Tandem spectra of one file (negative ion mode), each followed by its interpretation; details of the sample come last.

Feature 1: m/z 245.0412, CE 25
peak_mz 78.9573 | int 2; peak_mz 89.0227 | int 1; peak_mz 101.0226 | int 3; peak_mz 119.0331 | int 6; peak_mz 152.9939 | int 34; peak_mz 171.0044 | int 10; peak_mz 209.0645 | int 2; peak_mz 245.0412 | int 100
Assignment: Composition C6H14O8P-; not identified further. Retention 0.9 min.
Peak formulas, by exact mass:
119.0331 = C4H7O4-
152.9939 = C3H6O5P-
171.0044 = C3H8O6P-
245.0412 = C6H14O8P- precursor

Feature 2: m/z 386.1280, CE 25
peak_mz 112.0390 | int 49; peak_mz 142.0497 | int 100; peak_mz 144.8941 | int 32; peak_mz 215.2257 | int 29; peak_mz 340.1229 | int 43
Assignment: Composition C13H24NO12-; not identified further. Retention 1.4 min.
Peak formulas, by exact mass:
112.0390 = C5H6NO2-
142.0497 = C6H8NO3-
340.1229 = C12H22NO10-

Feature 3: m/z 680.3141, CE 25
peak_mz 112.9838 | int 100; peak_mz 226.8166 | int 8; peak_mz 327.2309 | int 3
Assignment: Composition C32H52NNaO11P-; not identified further. This ion alone may not settle the call. Retention 1.5 min.
Peak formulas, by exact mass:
112.9838 = C2H2NaO4-

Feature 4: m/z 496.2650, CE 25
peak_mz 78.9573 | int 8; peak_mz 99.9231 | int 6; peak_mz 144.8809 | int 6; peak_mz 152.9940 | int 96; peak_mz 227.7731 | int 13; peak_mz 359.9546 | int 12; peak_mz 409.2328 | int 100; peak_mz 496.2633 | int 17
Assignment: Composition C22H43NO9P-; not identified further. Class: Glycerophospholipids. Retention 1.8 min.
Peak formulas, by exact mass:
152.9940 = C3H6O5P-
409.2328 = C19H38O7P-
496.2633 = C22H43NO9P- precursor

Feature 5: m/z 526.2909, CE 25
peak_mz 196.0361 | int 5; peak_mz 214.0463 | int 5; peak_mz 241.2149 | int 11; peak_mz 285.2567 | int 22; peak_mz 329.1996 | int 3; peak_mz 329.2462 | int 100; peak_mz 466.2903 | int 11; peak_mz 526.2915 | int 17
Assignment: [M-H]- of LPE 22:5, C27H46NO7P (rule-based lipid annotation). Retention 1.9 min.
Peak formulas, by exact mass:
196.0361 = C5H11NO5P-
214.0463 = C5H13NO6P-
241.2149 = C15H29O2-
285.2567 = C21H33-
329.2462 = C22H33O2-
526.2915 = C27H45NO7P- precursor

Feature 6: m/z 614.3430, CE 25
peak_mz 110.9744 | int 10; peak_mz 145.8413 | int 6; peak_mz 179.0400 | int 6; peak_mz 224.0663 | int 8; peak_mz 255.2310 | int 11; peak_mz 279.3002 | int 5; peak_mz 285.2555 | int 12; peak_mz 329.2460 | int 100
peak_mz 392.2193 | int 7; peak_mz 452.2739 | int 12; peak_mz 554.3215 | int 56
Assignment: [M+HCOO]- of LPC 22:5, C30H52NO7P (rule-based lipid annotation). Retention 2.0 min.
Peak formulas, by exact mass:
255.2310 = C16H31O2-
329.2460 = C22H33O2-
452.2739 = C21H43NO7P-
554.3215 = C29H49NO7P-

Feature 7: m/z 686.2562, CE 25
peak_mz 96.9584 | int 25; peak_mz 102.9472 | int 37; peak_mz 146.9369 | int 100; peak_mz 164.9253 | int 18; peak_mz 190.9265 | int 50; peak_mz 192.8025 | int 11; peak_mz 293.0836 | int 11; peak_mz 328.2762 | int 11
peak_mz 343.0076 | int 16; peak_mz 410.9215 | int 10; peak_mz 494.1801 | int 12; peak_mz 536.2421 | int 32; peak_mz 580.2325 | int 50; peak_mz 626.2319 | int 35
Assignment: Level 4: C32H41FN7O5S2-. Retention 2.1 min.
Peak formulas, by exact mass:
146.9369 = C4FOS2-
580.2325 = C25H38N7O5S2-
626.2319 = C30H38N6O5S2-•

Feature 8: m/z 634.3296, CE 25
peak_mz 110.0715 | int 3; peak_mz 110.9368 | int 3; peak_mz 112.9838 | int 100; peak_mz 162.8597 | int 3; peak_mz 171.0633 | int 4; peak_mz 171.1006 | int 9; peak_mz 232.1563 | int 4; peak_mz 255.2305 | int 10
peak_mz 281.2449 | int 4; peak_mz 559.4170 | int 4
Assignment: Composition C28H54NNaO11P-; not identified further. This ion alone may not settle the call. Retention 2.1 min.
Peak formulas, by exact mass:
112.9838 = C2H2NaO4-
171.1006 = C9H15O3-
255.2305 = C16H31O2-

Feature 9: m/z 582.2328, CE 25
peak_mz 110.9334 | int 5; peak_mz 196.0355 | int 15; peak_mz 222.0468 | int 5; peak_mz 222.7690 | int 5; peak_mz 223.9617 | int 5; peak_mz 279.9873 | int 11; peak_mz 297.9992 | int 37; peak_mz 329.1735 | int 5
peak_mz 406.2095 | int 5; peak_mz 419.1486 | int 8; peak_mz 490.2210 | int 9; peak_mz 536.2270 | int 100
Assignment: Not annotated. Retention 2.2 min.

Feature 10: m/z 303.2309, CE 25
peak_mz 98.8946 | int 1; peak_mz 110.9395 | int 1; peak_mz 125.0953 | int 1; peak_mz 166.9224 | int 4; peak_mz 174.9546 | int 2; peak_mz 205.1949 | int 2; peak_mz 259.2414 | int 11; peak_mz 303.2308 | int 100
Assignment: Lipid FA 20:4 (C20H32O2, [M-H]-); chains and positions are not fixed. Retention 3.4 min.
Peak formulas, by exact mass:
125.0953 = C8H13O-
205.1949 = C15H25-
259.2414 = C19H31-
303.2308 = C20H31O2- precursor

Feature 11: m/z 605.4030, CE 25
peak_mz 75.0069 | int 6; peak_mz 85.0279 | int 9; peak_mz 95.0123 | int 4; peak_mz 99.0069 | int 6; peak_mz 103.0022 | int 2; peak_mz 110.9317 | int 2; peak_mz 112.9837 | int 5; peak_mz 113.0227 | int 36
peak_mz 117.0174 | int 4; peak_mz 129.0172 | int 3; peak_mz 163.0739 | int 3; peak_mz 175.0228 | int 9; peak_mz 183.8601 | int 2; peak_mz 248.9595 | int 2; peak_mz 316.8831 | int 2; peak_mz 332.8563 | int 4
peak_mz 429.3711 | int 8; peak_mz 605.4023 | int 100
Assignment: Composition C35H57O8-; not identified further. Retention 6.1 min.
Peak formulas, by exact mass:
85.0279 = C4H5O2-
95.0123 = C5H3O2-
103.0022 = C3H3O4-
113.0227 = C5H5O3-
175.0228 = C6H7O6-
429.3711 = C29H49O2-
605.4023 = C35H57O8- precursor

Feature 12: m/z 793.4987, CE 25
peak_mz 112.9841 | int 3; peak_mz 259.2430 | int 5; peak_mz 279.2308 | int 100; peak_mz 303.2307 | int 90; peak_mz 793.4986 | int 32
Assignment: C44H74O10P-; most likely C44H75O10P as [M-H]-. No structure assigned. Retention 6.6 min.
Peak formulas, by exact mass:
279.2308 = C18H31O2-
303.2307 = C20H31O2-
793.4986 = C44H74O10P- precursor

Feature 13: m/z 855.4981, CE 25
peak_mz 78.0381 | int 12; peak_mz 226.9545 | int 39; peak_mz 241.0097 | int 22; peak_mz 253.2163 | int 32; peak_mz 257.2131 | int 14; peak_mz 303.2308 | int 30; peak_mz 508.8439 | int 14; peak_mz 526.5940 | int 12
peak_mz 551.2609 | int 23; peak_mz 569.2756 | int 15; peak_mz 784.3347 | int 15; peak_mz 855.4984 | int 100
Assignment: Head-group and chain ions give phosphatidylinositol: PI 16:1_20:4, C45H77O13P, [M-H]-. Retention 6.8 min.
Peak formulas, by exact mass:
241.0097 = C6H10O8P-
253.2163 = C16H29O2-
303.2308 = C20H31O2-
855.4984 = C45H76O13P- precursor

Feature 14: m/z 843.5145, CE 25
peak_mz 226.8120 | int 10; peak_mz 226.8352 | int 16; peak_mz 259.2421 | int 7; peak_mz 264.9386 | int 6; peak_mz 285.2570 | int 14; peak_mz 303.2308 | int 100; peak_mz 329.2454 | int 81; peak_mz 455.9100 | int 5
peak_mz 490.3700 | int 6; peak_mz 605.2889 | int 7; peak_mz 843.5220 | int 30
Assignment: C48H76O10P-; most likely C48H77O10P as [M-H]-. No structure assigned. Class: Glycerophospholipids. Retention 6.9 min.
Peak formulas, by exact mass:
259.2421 = C19H31-
285.2570 = C21H33-
303.2308 = C20H31O2-
329.2454 = C22H33O2-

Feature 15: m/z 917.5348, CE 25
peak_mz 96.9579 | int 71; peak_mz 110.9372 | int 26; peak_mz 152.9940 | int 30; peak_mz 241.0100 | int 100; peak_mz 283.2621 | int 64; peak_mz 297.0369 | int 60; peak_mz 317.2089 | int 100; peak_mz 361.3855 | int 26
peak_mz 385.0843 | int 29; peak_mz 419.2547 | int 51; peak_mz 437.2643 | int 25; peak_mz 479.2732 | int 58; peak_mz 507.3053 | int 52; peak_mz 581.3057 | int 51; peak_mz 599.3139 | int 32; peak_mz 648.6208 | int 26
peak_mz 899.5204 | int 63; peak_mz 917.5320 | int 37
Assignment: Lipid PI 38:4;O2 (C47H83O15P, [M-H]-); chains and positions are not fixed. Retention 7.2 min.
Peak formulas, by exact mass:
152.9940 = C3H6O5P-
241.0100 = C6H10O8P-
283.2621 = C18H35O2-
317.2089 = C20H29O3-
437.2643 = C21H42O7P-
479.2732 = C23H44O8P-
507.3053 = C25H48O8P-
581.3057 = C27H50O11P-
599.3139 = C27H52O12P-
899.5204 = C47H80O14P-
917.5320 = C47H82O15P- precursor

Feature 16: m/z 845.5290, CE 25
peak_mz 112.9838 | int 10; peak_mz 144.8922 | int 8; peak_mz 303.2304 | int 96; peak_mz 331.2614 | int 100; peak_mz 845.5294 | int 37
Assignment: Composition C48H78O10P-; not identified further. Class: Glycerophospholipids. Retention 7.3 min.
Peak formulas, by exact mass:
303.2304 = C20H31O2-
331.2614 = C22H35O2-
845.5294 = C48H78O10P- precursor

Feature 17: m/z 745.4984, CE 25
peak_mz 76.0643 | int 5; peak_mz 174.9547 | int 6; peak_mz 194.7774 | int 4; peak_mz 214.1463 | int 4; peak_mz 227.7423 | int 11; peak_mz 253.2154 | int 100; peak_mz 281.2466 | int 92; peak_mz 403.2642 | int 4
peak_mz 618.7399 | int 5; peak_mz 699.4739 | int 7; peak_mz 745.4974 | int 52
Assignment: C40H74O10P-; most likely C40H75O10P as [M-H]-. No structure assigned. Retention 7.4 min.
Peak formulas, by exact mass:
253.2154 = C16H29O2-
281.2466 = C18H33O2-
745.4974 = C40H74O10P- precursor

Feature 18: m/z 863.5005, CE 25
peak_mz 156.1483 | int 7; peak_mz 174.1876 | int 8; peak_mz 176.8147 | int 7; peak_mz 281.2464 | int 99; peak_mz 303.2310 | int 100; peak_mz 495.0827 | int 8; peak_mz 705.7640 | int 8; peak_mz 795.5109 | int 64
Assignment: Not annotated. Retention 7.5 min.

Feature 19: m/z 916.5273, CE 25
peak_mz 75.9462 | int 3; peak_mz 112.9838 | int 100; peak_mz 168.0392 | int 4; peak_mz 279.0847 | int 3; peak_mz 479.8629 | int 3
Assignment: Composition C48H80NNaO12P-; not identified further. This ion alone may not settle the call. Retention 7.6 min.
Peak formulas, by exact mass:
112.9838 = C2H2NaO4-

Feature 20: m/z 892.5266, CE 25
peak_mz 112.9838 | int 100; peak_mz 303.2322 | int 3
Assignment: Composition C46H80NNaO12P-; not identified further. This ion alone may not settle the call. Retention 7.9 min.
Peak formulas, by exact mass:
112.9838 = C2H2NaO4-

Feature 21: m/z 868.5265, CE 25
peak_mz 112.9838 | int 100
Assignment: Composition C44H80NNaO12P-; not identified further. This ion alone may not settle the call. Retention 8.2 min.
Peak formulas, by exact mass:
112.9838 = C2H2NaO4-

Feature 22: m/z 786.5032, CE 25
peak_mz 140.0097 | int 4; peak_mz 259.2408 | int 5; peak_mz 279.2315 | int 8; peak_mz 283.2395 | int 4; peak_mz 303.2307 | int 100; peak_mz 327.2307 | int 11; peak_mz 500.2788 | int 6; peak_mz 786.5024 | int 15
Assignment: Fragments are those of a phosphatidylethanolamine. Mass fits PE 20:4_20:4, C45H74NO8P, as [M-H]-. Retention 8.3 min.
Peak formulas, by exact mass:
259.2408 = C19H31-
279.2315 = C18H31O2-
303.2307 = C20H31O2-
327.2307 = C22H31O2-
786.5024 = C45H73NO8P- precursor

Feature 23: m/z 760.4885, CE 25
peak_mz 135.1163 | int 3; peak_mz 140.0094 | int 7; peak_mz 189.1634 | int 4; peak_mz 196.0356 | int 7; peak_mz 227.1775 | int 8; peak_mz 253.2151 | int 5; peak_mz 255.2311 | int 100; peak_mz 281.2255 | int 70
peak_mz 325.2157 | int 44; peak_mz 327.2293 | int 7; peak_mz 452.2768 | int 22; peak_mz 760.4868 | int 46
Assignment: C43H71NO8P-; most likely C43H72NO8P as [M-H]-. No structure assigned. Class: Glycerophospholipids. Retention 8.3 min.
Peak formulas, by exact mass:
196.0356 = C5H11NO5P-
253.2151 = C16H29O2-
255.2311 = C16H31O2-
281.2255 = C21H29-
325.2157 = C22H29O2-
452.2768 = C28H38NO4-
760.4868 = C43H71NO8P- precursor

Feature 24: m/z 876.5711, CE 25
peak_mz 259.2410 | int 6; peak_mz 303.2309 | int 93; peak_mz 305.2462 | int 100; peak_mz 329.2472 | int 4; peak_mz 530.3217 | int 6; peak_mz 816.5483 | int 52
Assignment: PC 20:3_20:4, C48H82NO8P, [M+HCOO]-; phosphatidylcholine by its class-specific fragments. Retention 8.4 min.
Peak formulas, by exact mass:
259.2410 = C19H31-
303.2309 = C20H31O2-
305.2462 = C20H33O2-
530.3217 = C27H49NO7P-
816.5483 = C47H79NO8P-

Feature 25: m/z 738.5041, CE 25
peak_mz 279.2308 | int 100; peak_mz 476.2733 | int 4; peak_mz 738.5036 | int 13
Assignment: C41H73NO8P-; most likely C41H74NO8P as [M-H]-. No structure assigned. Class: Glycerophospholipids. Retention 8.7 min.
Peak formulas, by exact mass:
279.2308 = C18H31O2-
738.5036 = C41H73NO8P- precursor

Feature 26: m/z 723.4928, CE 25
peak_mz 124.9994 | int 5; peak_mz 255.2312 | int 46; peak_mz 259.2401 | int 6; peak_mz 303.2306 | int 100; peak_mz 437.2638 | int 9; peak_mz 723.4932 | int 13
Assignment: C41H72O8P-; most likely C41H73O8P as [M-H]-. No structure assigned. Class: Glycerophospholipids. Retention 8.9 min.
Ranked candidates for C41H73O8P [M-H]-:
CCCCCC=CCC=CCC=CCC=CCCCC(=O)OC(COC(=O)CCCCCCCCCCCCCCC)COP(=O)(O)OCC, p=45%
CCC=CCC=CCC=CCCCCCCCC(=O)OC(COC(=O)CCCCCCCC=CCCCCCCCC)COP(=O)(O)OCC, p=12%
not listed, p=43%
Peak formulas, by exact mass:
124.9994 = C2H6O4P-
255.2312 = C16H31O2-
259.2401 = C19H31-
303.2306 = C20H31O2-
437.2638 = C21H42O7P-
723.4932 = C41H72O8P- precursor

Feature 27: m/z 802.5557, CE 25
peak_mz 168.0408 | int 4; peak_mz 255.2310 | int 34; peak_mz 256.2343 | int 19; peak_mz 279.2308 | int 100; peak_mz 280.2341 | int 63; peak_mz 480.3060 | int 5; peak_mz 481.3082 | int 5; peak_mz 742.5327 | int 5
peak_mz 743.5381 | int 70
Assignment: Lipid: PC 16:0_18:2 (C42H80NO8P, [M+HCOO]-). Retention 9.2 min.
Peak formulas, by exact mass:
255.2310 = C16H31O2-
279.2308 = C18H31O2-
480.3060 = C23H47NO7P-
742.5327 = C41H77NO8P-

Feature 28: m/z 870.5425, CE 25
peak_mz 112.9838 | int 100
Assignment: Composition C44H82NNaO12P-; not identified further. This ion alone may not settle the call. Retention 9.2 min.
Peak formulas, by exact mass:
112.9838 = C2H2NaO4-

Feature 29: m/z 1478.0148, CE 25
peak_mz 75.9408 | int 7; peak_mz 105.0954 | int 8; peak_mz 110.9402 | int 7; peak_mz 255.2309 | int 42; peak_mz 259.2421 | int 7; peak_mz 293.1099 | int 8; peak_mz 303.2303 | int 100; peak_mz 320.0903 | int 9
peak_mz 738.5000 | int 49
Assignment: Lipid PE 36:4 (C41H74NO8P, [2M-H]-); chains and positions are not fixed. This ion alone may not settle the call. Retention 9.4 min.
Peak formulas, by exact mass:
110.9402 = HO3P2-
255.2309 = C16H31O2-
259.2421 = C19H31-
293.1099 = C7H22N2O8P-
303.2303 = C20H31O2-
320.0903 = C19H14NO4-

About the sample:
Sample origin: Mus musculus
Instrument: Thermo Q Exactive Plus Orbitrap
Study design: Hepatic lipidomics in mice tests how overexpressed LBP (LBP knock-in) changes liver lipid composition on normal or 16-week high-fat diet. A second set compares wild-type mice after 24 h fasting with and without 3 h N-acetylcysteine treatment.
Genotype: wild type
Treatment: high-fat diet
Time: 16 weeks
Method: negative mode, reversed phase C18
Material: liver
Title: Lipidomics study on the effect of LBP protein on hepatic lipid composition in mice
